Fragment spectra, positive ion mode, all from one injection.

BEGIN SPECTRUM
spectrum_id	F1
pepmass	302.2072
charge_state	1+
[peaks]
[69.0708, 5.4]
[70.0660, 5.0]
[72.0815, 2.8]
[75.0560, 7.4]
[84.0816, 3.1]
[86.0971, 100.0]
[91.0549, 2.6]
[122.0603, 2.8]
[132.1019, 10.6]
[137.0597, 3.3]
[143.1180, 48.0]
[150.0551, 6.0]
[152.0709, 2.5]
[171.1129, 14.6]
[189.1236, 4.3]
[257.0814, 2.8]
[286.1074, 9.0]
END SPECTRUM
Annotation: C14H28N3O4+; most likely C14H27N3O4 as [M+H]+. No structure assigned. Confidence 0.97. CE 27.5.
Peaks: 189.1236 C8H17N2O3+ loss of C6H11NO; 171.1129 C8H15N2O2+ loss of C6H13NO2; 150.0551 C8H8NO2+ loss of C6H20N2O2; 143.1180 C7H15N2O+ loss of C7H13NO3; 132.1019 C6H14NO2+ loss of C8H14N2O2; 86.0971 C5H12N+; 75.0560 C2H7N2O+; 70.0660 C4H8N+; 69.0708 C5H9+

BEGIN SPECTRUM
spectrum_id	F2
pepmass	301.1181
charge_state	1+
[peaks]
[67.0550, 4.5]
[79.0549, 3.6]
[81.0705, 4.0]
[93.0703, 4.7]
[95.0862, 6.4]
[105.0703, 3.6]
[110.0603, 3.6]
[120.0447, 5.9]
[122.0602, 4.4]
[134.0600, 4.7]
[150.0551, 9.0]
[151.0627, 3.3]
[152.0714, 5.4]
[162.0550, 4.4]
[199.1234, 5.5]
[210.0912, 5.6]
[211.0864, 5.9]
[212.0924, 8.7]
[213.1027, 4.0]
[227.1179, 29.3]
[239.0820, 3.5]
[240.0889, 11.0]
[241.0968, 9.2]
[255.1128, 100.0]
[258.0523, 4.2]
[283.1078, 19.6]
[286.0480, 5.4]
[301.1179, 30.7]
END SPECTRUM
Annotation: C16H17N2O4+; most likely C16H16N2O4 as [M+H]+. No structure assigned. Confidence 0.86. CE 27.5.
Peaks: 301.1179 precursor; 283.1078 C16H15N2O3+ loss of H2O; 255.1128 C15H15N2O2+ loss of CH2O2; 241.0968 C14H13N2O2+ loss of C2H4O2; 240.0889 C14H12N2O2+•; 227.1179 C14H15N2O+ loss of C2H2O3; 213.1027 C13H13N2O+ loss of C3H4O3; 212.0924 C10H14NO4+ loss of C6H3N; 211.0864 C13H11N2O+ loss of C3H6O3; 210.0912 C14H12NO+ loss of C2H5NO3; 199.1234 C13H15N2+ loss of C3H2O4; 162.0550 C9H8NO2+ loss of C7H9NO2; 152.0714 C8H10NO2+ loss of C8H7NO2; 150.0551 C8H8NO2+ loss of C8H9NO2; 134.0600 C8H8NO+ loss of C8H9NO3; 122.0602 C7H8NO+ loss of C9H9NO3; 120.0447 C7H6NO+ loss of C9H11NO3; 95.0862 C7H11+; 93.0703 C7H9+; 81.0705 C6H9+; 67.0550 C5H7+

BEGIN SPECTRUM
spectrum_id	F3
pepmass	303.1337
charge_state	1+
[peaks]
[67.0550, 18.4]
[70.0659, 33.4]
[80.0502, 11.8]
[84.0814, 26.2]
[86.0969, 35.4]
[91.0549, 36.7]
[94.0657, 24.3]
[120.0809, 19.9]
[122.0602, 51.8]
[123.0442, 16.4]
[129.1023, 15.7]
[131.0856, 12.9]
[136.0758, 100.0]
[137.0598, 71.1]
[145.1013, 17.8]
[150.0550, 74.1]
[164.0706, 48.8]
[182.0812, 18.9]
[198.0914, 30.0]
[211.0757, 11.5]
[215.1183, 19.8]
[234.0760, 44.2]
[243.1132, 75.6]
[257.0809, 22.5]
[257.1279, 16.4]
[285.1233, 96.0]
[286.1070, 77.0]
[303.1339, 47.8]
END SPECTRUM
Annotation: The ion is C16H19N2O4+. Confidence 0.98. CE 27.5.
Peaks: 303.1339 precursor; 286.1070 C16H16NO4+ loss of NH3; 285.1233 C16H17N2O3+ loss of H2O; 257.1279 C15H17N2O2+ loss of CH2O2; 257.0809 C15H13O4+ loss of CH6N2; 243.1132 C14H15N2O2+ loss of C2H4O2; 234.0760 C12H12NO4+ loss of C4H7N; 215.1183 C13H15N2O+ loss of C3H4O3; 211.0757 C14H11O2+ loss of C2H8N2O2; 198.0914 C13H12NO+ loss of C3H7NO3; 182.0812 C9H12NO3+ loss of C7H7NO; 164.0706 C9H10NO2+ loss of C7H9NO2; 150.0550 C8H8NO2+ loss of C8H11NO2; 145.1013 C11H13+ loss of C5H6N2O4; 137.0598 C8H9O2+ loss of C8H10N2O2; 136.0758 C8H10NO+ loss of C8H9NO3; 131.0856 C10H11+ loss of C6H8N2O4; 129.1023 C6H13N2O+ loss of C10H6O3; 123.0442 C7H7O2+ loss of C9H12N2O2; 122.0602 C7H8NO+ loss of C9H11NO3; 120.0809 C8H10N+ loss of C8H9NO4; 94.0657 C6H8N+; 91.0549 C7H7+; 86.0969 C5H12N+; 84.0814 C5H10N+; 80.0502 C5H6N+; 70.0659 C4H8N+; 67.0550 C5H7+

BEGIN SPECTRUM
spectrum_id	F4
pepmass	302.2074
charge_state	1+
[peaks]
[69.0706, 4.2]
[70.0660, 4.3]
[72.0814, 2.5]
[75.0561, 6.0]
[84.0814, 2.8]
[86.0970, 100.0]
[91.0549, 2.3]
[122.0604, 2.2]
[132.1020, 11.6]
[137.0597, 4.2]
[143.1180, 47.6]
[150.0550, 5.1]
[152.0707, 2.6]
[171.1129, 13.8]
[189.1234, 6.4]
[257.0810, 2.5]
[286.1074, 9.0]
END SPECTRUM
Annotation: C14H28N3O4+; most likely C14H27N3O4 as [M+H]+. No structure assigned. Confidence 0.97. CE 27.5.
Peaks: 189.1234 C8H17N2O3+ loss of C6H11NO; 171.1129 C8H15N2O2+ loss of C6H13NO2; 150.0550 C8H8NO2+ loss of C6H20N2O2; 143.1180 C7H15N2O+ loss of C7H13NO3; 137.0597 C8H9O2+ loss of C6H19N3O2; 132.1020 C6H14NO2+ loss of C8H14N2O2; 86.0970 C5H12N+; 75.0561 C2H7N2O+; 70.0660 C4H8N+; 69.0706 C5H9+

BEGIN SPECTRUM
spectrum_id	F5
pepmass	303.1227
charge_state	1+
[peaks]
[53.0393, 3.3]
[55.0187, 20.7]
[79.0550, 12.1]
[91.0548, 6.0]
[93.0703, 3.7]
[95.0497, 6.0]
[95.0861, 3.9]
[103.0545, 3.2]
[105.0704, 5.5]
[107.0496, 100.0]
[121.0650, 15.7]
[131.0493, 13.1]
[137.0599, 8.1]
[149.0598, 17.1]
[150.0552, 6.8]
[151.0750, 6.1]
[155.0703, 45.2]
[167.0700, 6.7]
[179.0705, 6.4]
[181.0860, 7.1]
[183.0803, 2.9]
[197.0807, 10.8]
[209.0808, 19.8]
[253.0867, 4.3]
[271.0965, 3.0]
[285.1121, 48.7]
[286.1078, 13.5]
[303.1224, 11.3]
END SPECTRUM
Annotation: The ion is C17H19O5+. Confidence 1.00. CE 27.5.
Peaks: 303.1224 precursor; 285.1121 C17H17O4+ loss of H2O; 253.0867 C16H13O3+ loss of CH6O2; 209.0808 C11H13O4+ loss of C6H6O; 197.0807 C10H13O4+ loss of C7H6O; 181.0860 C10H13O3+ loss of C7H6O2; 179.0705 C10H11O3+ loss of C7H8O2; 167.0700 C9H11O3+ loss of C8H8O2; 155.0703 C8H11O3+ loss of C9H8O2; 151.0750 C9H11O2+ loss of C8H8O3; 149.0598 C9H9O2+ loss of C8H10O3; 137.0599 C8H9O2+ loss of C9H10O3; 131.0493 C9H7O+ loss of C8H12O4; 121.0650 C8H9O+ loss of C9H10O4; 107.0496 C7H7O+ loss of C10H12O4; 105.0704 C8H9+ loss of C9H10O5; 95.0497 C6H7O+; 91.0548 C7H7+; 79.0550 C6H7+; 55.0187 C3H3O+

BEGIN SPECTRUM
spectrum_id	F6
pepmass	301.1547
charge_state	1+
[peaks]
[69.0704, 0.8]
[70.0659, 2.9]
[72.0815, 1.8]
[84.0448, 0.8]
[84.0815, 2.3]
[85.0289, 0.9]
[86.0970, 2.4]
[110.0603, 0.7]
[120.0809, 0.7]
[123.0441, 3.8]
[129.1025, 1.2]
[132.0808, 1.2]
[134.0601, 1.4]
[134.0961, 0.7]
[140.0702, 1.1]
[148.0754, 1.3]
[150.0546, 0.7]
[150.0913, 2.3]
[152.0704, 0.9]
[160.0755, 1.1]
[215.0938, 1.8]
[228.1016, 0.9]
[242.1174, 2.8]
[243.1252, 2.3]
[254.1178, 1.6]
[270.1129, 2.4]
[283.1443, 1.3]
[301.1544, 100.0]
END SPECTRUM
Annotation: The ion is C17H21N2O3+. Confidence 0.93. CE 27.5.
Peaks: 301.1544 precursor; 283.1443 C17H19N2O2+ loss of H2O; 270.1129 C16H16NO3+ loss of CH5N; 254.1178 C16H16NO2+ loss of CH5NO; 243.1252 C15H17NO2+•; 242.1174 C15H16NO2+ loss of C2H5NO; 228.1016 C14H14NO2+ loss of C3H7NO; 215.0938 C13H13NO2+•; 160.0755 C10H10NO+ loss of C7H11NO2; 152.0704 C8H10NO2+ loss of C9H11NO; 150.0913 C9H12NO+ loss of C8H9NO2; 150.0546 C8H8NO2+ loss of C9H13NO; 148.0754 C9H10NO+ loss of C8H11NO2; 140.0702 C7H10NO2+ loss of C10H11NO; 134.0961 C9H12N+ loss of C8H9NO3; 134.0601 C8H8NO+ loss of C9H13NO2; 132.0808 C9H10N+ loss of C8H11NO3; 129.1025 C6H13N2O+ loss of C11H8O2; 123.0441 C7H7O2+ loss of C10H14N2O; 120.0809 C8H10N+ loss of C9H11NO3; 110.0603 C6H8NO+ loss of C11H13NO2; 86.0970 C5H12N+; 85.0289 C4H5O2+; 84.0815 C5H10N+; 84.0448 C4H6NO+; 72.0815 C4H10N+; 70.0659 C4H8N+; 69.0704 C5H9+

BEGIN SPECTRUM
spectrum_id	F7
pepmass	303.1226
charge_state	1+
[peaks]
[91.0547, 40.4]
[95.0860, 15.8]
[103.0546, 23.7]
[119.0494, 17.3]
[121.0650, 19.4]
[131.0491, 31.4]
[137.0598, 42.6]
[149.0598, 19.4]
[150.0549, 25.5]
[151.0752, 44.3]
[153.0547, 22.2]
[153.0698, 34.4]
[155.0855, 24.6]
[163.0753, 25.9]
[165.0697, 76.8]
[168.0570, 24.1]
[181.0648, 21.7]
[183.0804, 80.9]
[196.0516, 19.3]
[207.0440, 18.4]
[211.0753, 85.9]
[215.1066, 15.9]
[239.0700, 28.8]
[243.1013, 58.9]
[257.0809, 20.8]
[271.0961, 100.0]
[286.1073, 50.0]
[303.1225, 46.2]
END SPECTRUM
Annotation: The ion is C17H19O5+. Confidence 0.95. CE 27.5.
Peaks: 303.1225 precursor; 271.0961 C16H15O4+ loss of CH4O; 257.0809 C15H13O4+ loss of C2H6O; 243.1013 C15H15O3+ loss of C2H4O2; 239.0700 C15H11O3+ loss of C2H8O2; 215.1066 C14H15O2+ loss of C3H4O3; 211.0753 C14H11O2+ loss of C3H8O3; 196.0516 C13H8O2+•; 183.0804 C13H11O+ loss of C4H8O4; 181.0648 C13H9O+ loss of C4H10O4; 168.0570 C12H8O+•; 165.0697 C13H9+ loss of C4H10O5; 163.0753 C10H11O2+ loss of C7H8O3; 155.0855 C12H11+ loss of C5H8O5; 153.0698 C12H9+ loss of C5H10O5; 153.0547 C8H9O3+ loss of C9H10O2; 151.0752 C9H11O2+ loss of C8H8O3; 149.0598 C9H9O2+ loss of C8H10O3; 137.0598 C8H9O2+ loss of C9H10O3; 131.0491 C9H7O+ loss of C8H12O4; 121.0650 C8H9O+ loss of C9H10O4; 119.0494 C8H7O+ loss of C9H12O4; 103.0546 C8H7+; 95.0860 C7H11+; 91.0547 C7H7+

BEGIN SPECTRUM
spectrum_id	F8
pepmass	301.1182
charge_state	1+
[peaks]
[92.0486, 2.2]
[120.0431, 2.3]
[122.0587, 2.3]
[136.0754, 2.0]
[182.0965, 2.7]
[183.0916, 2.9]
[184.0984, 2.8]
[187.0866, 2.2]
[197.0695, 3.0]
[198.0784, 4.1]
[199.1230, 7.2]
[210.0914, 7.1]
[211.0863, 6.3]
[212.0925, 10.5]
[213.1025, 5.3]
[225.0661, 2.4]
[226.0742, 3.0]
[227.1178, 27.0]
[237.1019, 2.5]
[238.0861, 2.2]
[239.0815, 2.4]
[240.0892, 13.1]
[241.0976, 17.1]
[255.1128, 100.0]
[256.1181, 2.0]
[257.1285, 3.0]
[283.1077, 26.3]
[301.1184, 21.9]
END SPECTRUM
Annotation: C16H17N2O4+; most likely C16H16N2O4 as [M+H]+. No structure assigned. Confidence 0.82. CE 27.5.
Ranked candidates for C16H16N2O4 [M+H]+: C=CC1=C(C)C(=CC2=C(C)C(=CCC(=O)O)C(=O)N2)NC1=O (in silico) (0.05); C=CC1=C(C)C(=O)NC1=CC1=C(C)C(=CCC(=O)O)C(=O)N1 (in silico) (0.05); none of these (0.90)
Peaks: 301.1184 precursor; 283.1077 C16H15N2O3+ loss of H2O; 255.1128 C15H15N2O2+ loss of CH2O2; 241.0976 C14H13N2O2+ loss of C2H4O2; 240.0892 C14H12N2O2+•; 227.1178 C14H15N2O+ loss of C2H2O3; 213.1025 C13H13N2O+ loss of C3H4O3; 212.0925 C10H14NO4+ loss of C6H3N; 211.0863 C13H11N2O+ loss of C3H6O3; 210.0914 C14H12NO+ loss of C2H5NO3; 199.1230 C13H15N2+ loss of C3H2O4

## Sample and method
Organism listed for the study: Portulaca oleracea
Acquired on: Q Exactive
Title: Reference metabolome of Portulaca oleracea, several tissues, redundant spectra removed
